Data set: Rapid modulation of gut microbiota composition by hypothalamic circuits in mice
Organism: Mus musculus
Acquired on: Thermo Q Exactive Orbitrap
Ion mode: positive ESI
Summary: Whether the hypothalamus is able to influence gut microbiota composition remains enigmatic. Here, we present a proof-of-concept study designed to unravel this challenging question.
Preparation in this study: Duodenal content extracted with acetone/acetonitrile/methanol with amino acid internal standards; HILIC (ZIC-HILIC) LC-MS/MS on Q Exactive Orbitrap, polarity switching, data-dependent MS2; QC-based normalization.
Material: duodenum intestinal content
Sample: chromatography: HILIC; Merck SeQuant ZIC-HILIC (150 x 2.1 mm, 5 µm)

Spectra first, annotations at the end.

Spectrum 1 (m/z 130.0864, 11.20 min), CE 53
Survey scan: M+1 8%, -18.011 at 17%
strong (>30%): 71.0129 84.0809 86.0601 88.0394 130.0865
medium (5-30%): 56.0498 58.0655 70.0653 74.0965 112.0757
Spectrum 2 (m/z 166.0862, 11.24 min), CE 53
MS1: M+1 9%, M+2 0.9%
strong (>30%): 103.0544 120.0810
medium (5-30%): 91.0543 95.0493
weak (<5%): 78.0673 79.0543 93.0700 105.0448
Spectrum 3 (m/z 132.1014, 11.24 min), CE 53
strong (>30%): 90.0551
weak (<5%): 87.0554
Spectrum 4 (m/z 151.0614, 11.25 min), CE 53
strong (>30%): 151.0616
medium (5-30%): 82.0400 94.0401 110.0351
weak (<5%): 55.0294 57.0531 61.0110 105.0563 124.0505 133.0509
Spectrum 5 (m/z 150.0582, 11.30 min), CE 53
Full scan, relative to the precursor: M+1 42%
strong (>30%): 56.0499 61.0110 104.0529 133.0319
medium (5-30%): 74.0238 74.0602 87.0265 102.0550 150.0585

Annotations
1 (130.0864): Fragments: 88.0394 C3H6NO2+, 86.0601 C4H8NO+, 84.0809 C5H10N+. Ion formula C6H12NO2+; adduct and structure open. Likely class: Carboxylic acids and derivatives. (p = 1.00)
2 (166.0862): Assigned ions: 120.0810 C8H10N+, 103.0544 C8H7+. Level 2: Phenylalanine | C9H11NO2 | [M+H]+ | NC(Cc1ccccc1)C(=O)O
3 (132.1014): Ion formula C6H14NO2+; adduct and structure open. Likely class: Carboxylic acids and derivatives. May be an in-source fragment. (p = 1.00)
4 (151.0614): Assigned ions: 110.0351 C4H4N3O+, 94.0401 C4H4N3+. Ion formula C6H7N4O+; adduct and structure open. (p = 1.00)
5 (150.0582): Neutral losses: H3N (ammonia) to 133.0319, CH2O2 (formic acid (or H2O + CO)) to 104.0529, CH4S (methanethiol) to 102.0550. Level 2: Methionine | C5H11NO2S | [M+H]+ | CSCCC(N)C(=O)O A positional isomer or stereoisomer could give the same spectrum.
